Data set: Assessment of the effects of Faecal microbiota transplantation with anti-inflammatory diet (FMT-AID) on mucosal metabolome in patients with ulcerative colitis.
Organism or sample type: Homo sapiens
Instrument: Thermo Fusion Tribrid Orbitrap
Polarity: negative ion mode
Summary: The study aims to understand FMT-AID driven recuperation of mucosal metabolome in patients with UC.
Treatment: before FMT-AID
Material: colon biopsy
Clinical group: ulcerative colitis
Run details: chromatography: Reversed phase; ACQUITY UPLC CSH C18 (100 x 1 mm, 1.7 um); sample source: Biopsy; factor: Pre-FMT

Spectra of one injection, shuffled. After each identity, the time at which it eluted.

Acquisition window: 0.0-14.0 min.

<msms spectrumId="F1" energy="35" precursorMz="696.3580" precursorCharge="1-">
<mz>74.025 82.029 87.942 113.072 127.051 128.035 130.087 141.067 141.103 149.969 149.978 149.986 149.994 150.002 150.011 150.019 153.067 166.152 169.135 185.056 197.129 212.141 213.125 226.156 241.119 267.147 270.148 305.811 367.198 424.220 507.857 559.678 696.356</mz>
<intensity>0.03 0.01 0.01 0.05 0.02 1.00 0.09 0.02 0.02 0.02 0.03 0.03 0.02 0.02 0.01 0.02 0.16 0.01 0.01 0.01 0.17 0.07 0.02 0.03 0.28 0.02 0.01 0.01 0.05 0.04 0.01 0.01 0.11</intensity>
<ann>"" "" "" "C5H9N2O-" "" "C5H6NO3-" "C6H12NO2-" "" "" "" "" "" "" "" "" "" "C7H9N2O2-" "" "" "" "C10H17N2O2-" "C10H18N3O2-" "" "" "C11H17N2O4-" "" "" "" "C17H27N4O5-" "" "" "" "precursor"</ann>
</msms>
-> Likely formula C31H51N7O11 ([M-H]-, ion C31H50N7O11-). RT = 440 s

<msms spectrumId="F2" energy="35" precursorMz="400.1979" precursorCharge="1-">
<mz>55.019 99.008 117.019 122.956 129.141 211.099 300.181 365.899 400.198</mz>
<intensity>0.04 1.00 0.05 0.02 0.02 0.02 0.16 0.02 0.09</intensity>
<ann>"C3H3O-" "C4H3O3-" "C4H5O4-" "" "" "" "C15H26NO5-" "" "precursor"</ann>
</msms>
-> Best ion formula, uncertain: C19H30NO8-. RT = 333 s

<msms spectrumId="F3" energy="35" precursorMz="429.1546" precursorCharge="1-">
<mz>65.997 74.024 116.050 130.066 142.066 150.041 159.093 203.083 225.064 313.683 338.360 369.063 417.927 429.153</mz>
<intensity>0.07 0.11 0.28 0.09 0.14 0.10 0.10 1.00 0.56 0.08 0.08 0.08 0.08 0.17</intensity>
<ann>"CHNNaO-" "C2H4NO2-" "C8H6N-" "C9H8N-" "C10H8N-" "" "C10H11N2-" "C11H11N2O2-" "C11H10N2NaO2-" "" "" "" "" "precursor"</ann>
</msms>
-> Composition C22H22N4NaO4-; not identified further. This ion alone may not settle the call. RT = 326 s

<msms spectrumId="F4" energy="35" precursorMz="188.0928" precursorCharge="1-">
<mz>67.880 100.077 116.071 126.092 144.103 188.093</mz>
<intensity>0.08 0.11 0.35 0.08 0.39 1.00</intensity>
<ann>"" "C5H10NO-" "C5H10NO2-" "C7H12NO-" "C7H14NO2-" "precursor"</ann>
</msms>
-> Likely formula C8H15NO4 ([M-H]-, ion C8H14NO4-). Likely class: Carboxylic acids and derivatives. RT = 405 s.
Structure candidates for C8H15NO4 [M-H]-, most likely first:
- N-Lactoyl-valine (N-Lac-Val), CC(O)C(=O)NC(C(=O)O)C(C)C 45%
- something else 55%

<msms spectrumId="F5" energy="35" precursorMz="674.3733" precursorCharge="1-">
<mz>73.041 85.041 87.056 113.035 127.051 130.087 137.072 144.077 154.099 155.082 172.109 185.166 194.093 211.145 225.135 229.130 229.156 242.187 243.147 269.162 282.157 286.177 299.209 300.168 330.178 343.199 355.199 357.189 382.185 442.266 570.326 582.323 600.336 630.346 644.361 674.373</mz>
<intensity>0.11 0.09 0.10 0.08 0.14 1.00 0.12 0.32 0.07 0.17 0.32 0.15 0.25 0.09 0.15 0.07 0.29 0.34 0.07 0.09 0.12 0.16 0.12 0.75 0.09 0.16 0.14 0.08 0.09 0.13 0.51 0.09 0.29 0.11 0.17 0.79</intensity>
<ann>"C2H5N2O-" "C3H5N2O-" "C3H7N2O-" "C4H5N2O2-" "C5H7N2O2-" "C6H12NO2-" "C7H9N2O-" "C5H10N3O2-" "C7H12N3O-" "C7H11N2O2-" "C7H14N3O2-" "C10H21N2O-" "C9H12N3O2-" "C11H19N2O2-" "C10H17N4O2-" "C9H17N4O3-" "C11H21N2O3-" "C12H24N3O2-" "C10H19N4O3-" "C12H21N4O3-" "C12H20N5O3-" "" "" "C12H22N5O4-" "C13H24N5O5-" "C15H27N4O5-" "C16H27N4O5-" "C14H25N6O5-" "C19H28NO7-" "" "" "C26H44N7O8-" "C26H46N7O9-" "C27H48N7O10-" "C28H50N7O10-" "precursor"</ann>
</msms>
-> Composition C29H52N7O11-; not identified further. RT = 460 s

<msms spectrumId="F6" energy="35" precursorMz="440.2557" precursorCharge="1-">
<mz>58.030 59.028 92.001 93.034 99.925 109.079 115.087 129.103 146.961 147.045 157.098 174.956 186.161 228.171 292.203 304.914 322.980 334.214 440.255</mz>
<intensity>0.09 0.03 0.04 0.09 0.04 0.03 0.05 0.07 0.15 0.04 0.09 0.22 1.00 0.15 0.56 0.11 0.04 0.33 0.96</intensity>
<ann>"C2H4NO-" "" "" "C6H5O-" "" "" "C5H11N2O-" "C6H13N2O-" "" "C9H7O2-" "C7H13N2O2-" "" "C9H20N3O-" "C11H22N3O2-" "C16H26N3O2-" "" "" "C18H28N3O3-" "precursor"</ann>
</msms>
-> Formula C25H35N3O4 ([M-H]-), rings plus double bonds: 10. No structure assigned. RT = 425 s

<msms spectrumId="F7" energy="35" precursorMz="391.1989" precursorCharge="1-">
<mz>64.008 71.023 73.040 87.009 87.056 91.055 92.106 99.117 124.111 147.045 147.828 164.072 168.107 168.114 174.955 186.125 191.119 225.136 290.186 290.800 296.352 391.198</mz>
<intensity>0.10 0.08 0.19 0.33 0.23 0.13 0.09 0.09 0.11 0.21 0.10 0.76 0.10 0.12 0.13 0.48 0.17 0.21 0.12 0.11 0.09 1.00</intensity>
<ann>"" "" "C2H5N2O-" "C3H3O3-" "C3H7N2O-" "C7H7-" "" "C7H15-" "" "C9H7O2-" "" "C9H10NO2-" "" "C8H14N3O-" "" "C8H16N3O2-" "C11H15N2O-" "C10H17N4O2-" "" "" "" "precursor"</ann>
</msms>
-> Likely formula C19H28N4O5 ([M-H]-, ion C19H27N4O5-). RT = 446 s.
Structure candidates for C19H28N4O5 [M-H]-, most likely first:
- CC(NC(=O)C(NC(=O)CN)C(C)C)C(=O)NC(Cc1ccccc1)C(=O)O (in silico) 17%
- something else 83%

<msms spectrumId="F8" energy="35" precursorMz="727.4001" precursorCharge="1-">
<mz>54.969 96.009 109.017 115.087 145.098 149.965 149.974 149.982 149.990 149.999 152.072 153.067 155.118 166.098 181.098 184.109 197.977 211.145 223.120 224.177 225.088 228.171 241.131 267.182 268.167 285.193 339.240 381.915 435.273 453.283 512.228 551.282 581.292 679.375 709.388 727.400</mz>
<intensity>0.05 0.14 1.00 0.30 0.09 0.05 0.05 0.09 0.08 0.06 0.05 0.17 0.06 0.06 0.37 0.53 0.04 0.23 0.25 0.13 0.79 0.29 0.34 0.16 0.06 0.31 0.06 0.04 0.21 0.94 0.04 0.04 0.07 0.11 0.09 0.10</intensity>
<ann>"" "C4H2NO2-" "C5H3NO2-•" "C5H11N2O-" "C6H13N2O2-" "" "" "" "" "" "C8H10NO2-" "C7H9N2O2-" "C8H15N2O-" "C8H12N3O-" "C9H13N2O2-" "C8H14N3O2-" "" "C11H19N2O2-" "C10H15N4O2-" "C12H22N3O-" "" "C11H22N3O2-" "C10H17N4O3-" "C13H23N4O2-" "C13H22N3O3-" "C13H25N4O3-" "C17H31N4O3-" "" "C25H39O6-" "C21H37N6O5-" "" "C25H39N6O8-" "C26H41N6O9-" "" "C32H53N8O10-" "precursor"</ann>
</msms>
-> Likely formula C32H56N8O11 ([M-H]-, ion C32H55N8O11-). RT = 306 s.
Structure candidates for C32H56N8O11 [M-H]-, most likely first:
- CC(C)CC(NC(=O)C(N)C(C)C)C(=O)NC(CO)C(=O)N1CCCC1C(=O)NC(C)C(=O)NC(CC(=O)O)C(=O)NC(CCCCN)C(=O)O 11%
- something else 89%

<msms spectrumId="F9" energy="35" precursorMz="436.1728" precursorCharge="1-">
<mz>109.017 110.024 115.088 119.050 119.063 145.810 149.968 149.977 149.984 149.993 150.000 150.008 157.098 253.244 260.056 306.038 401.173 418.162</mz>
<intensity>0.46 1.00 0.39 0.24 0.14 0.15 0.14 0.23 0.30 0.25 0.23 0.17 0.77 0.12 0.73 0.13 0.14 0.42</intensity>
<ann>"C5H3NO2-•" "C5H4NO2-" "C5H11N2O-" "C8H7O-" "" "" "C2NO7-" "" "" "" "" "" "C7H13N2O2-" "" "C13H10NO5-" "C14H10O8-•" "" "C20H24N3O7-"</ann>
</msms>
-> Likely formula C20H27N3O8 ([M-H]-, ion C20H26N3O8-). RT = 449 s.
Structure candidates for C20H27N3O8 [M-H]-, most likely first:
- CC(=O)NC(C(=O)NC(CC(=O)O)C(=O)NC(Cc1ccc(O)cc1)C(=O)O)C(C)C (in silico) 22%
- something else 78%

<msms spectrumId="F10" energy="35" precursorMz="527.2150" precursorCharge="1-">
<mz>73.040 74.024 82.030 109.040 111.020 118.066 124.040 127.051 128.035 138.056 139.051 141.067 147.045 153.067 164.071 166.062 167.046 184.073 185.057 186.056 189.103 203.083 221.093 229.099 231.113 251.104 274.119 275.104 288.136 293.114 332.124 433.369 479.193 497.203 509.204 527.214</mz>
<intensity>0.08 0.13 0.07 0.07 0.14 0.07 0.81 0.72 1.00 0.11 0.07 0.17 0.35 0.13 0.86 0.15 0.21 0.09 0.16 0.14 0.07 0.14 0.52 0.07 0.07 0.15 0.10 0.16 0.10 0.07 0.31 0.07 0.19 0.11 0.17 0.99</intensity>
<ann>"C2H5N2O-" "C2H4NO2-" "C4H4NO-" "C5H5N2O-" "C4H3N2O2-" "C8H8N-" "C6H6NO2-" "C5H7N2O2-" "C5H6NO3-" "C7H8NO2-" "C6H7N2O2-" "C6H9N2O2-" "C9H7O2-" "C7H9N2O2-" "C9H10NO2-" "C7H8N3O2-" "C7H7N2O3-" "C7H10N3O3-" "C7H9N2O4-" "C11H8NO2-" "C11H13N2O-" "C11H11N2O2-" "C11H13N2O3-" "" "C13H15N2O2-" "C12H15N2O4-" "C14H16N3O3-" "C14H15N2O4-" "" "C14H17N2O5-" "C16H18N3O5-" "" "C25H27N4O6-" "C25H29N4O7-" "C26H29N4O7-" "precursor"</ann>
</msms>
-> Likely formula C26H32N4O8 ([M-H]-, ion C26H31N4O8-). RT = 451 s.
Structure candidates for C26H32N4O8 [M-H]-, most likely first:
- NC(Cc1ccccc1)C(=O)NC(CCC(=O)O)C(=O)NC(CO)C(=O)NC(Cc1ccccc1)C(=O)O (in silico) 18%
- something else 82%

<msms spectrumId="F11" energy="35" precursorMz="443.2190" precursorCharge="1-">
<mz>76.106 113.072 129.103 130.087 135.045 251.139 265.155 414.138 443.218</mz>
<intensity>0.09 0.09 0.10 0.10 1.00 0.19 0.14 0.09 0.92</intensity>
<ann>"" "C5H9N2O-" "C6H13N2O-" "C6H12NO2-" "C8H7O2-" "C13H19N2O3-" "C14H21N2O3-" "" "precursor"</ann>
</msms>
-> Best ion formula, uncertain: C24H31N2O6-. RT = 487 s.
Structure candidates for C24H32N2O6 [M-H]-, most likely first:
- JBIR-94, COc1cc(CCC(=O)NCCCCNC(=O)CCc2ccc(O)c(OC)c2)ccc1O 34%
- something else 66%

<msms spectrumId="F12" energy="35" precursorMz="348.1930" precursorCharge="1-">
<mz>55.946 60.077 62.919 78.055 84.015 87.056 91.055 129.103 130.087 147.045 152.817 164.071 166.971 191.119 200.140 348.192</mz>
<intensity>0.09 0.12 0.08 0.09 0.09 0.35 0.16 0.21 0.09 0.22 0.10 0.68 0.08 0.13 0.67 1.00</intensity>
<ann>"" "" "" "C2H8NO2-" "" "C3H7N2O-" "C7H7-" "C6H13N2O-" "C6H12NO2-" "C9H7O2-" "" "C9H10NO2-" "" "C11H15N2O-" "C9H18N3O2-" "precursor"</ann>
</msms>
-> Composition C18H26N3O4-; not identified further. RT = 464 s

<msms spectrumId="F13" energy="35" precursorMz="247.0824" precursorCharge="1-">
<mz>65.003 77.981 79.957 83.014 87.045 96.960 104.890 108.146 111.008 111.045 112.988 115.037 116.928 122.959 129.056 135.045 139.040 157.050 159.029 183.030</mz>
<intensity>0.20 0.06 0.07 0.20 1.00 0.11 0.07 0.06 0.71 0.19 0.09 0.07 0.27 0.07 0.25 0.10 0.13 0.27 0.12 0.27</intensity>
<ann>"C4HO-" "" "" "C4H3O2-" "C4H7O2-" "" "" "" "C5H3O3-" "C6H7O2-" "C4HO4-" "" "" "" "C6H9O3-" "C8H7O2-" "C7H7O3-" "C7H9O4-" "C6H7O5-" "C8H7O5-"</ann>
</msms>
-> Likely formula C10H16O7 ([M-H]-, ion C10H15O7-). RT = 466 s.
Structure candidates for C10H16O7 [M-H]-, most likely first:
- CCOC(=O)CC(O)(CC(=O)OCC)C(=O)O 49%
- 5-ethoxy-3-ethoxycarbonyl-3-hydroxy-5-oxopentanoic acid, CCOC(=O)CC(O)(CC(=O)O)C(=O)OCC 19%
- something else 32%

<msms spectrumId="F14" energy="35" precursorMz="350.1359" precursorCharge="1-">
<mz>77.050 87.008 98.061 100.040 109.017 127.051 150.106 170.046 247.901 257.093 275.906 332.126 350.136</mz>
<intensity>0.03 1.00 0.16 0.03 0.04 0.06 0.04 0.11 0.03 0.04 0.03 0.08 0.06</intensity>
<ann>"" "C3H3O3-" "C5H8NO-" "" "" "C5H7N2O2-" "" "C7H8NO4-" "" "" "" "" "precursor"</ann>
</msms>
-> Likely formula C16H21N3O6 ([M-H]-, ion C16H20N3O6-). RT = 356 s.
Structure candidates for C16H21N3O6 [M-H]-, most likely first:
- Glu-Phe-Gly, NC(CCC(=O)O)C(=O)NC(Cc1ccccc1)C(=O)NCC(=O)O 13%
- something else 87%

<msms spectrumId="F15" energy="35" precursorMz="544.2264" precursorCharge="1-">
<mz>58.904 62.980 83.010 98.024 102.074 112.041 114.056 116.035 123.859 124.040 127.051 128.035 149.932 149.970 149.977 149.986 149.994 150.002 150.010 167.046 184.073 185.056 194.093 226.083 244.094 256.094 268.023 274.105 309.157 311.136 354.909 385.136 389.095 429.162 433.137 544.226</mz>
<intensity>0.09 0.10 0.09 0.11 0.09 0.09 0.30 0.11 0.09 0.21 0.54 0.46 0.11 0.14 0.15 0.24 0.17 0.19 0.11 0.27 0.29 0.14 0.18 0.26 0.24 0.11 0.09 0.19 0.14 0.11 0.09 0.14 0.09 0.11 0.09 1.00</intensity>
<ann>"" "" "" "C4H4NO2-" "" "C5H6NO2-" "C5H8NO2-" "C4H6NO3-" "" "C6H6NO2-" "C5H7N2O2-" "C5H6NO3-" "" "" "" "" "" "" "" "C7H7N2O3-" "C7H10N3O3-" "C7H9N2O4-" "C9H12N3O2-" "C9H12N3O4-" "C9H14N3O5-" "C10H14N3O5-" "" "C10H16N3O6-" "C14H21N4O4-" "" "" "C15H21N4O8-" "C13H17N4O10-" "C17H25N4O9-" "" "precursor"</ann>
</msms>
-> Likely formula C22H35N5O11 ([M-H]-, ion C22H34N5O11-). RT = 335 s

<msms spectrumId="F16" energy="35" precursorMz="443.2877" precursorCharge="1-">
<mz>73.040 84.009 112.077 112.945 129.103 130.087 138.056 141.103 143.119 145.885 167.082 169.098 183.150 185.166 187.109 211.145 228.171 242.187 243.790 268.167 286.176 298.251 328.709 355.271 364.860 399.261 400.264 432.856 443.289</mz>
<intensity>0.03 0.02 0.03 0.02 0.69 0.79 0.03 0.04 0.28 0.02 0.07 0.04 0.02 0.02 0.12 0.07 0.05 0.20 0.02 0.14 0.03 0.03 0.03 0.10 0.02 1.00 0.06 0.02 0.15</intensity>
<ann>"" "" "" "" "C6H13N2O-" "C6H12NO2-" "" "" "C7H15N2O-" "" "C8H11N2O2-" "C8H13N2O2-" "" "" "C8H15N2O3-" "C11H19N2O2-" "C11H22N3O2-" "C12H24N3O2-" "" "C13H22N3O3-" "" "" "" "C18H35N4O3-" "" "C19H35N4O5-" "" "" "precursor"</ann>
</msms>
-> Likely formula C21H40N4O6 ([M-H]-, ion C21H39N4O6-). RT = 474 s

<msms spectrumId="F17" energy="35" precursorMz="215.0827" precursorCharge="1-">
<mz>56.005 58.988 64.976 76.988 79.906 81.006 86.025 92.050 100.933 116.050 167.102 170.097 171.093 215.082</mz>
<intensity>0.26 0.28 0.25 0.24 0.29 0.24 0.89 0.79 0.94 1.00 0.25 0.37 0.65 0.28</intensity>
<ann>"" "" "" "" "" "" "C3H4NO2-" "C6H6N-" "" "C8H6N-" "" "" "C11H11N2-" "precursor"</ann>
</msms>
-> Likely formula C12H12N2O2 ([M-H]-, ion C12H11N2O2-). RT = 365 s

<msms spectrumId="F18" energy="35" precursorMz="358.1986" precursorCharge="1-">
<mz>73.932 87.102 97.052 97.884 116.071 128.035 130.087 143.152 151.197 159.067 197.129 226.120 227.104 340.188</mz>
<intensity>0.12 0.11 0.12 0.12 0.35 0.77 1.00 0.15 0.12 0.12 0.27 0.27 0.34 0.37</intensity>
<ann>"" "" "" "" "C5H10NO2-" "C5H6NO3-" "C6H12NO2-" "" "" "C7H11O4-" "C10H17N2O2-" "C10H16N3O3-" "C10H15N2O4-" "C16H26N3O5-"</ann>
</msms>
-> Likely formula C16H29N3O6 ([M-H]-, ion C16H28N3O6-). RT = 427 s
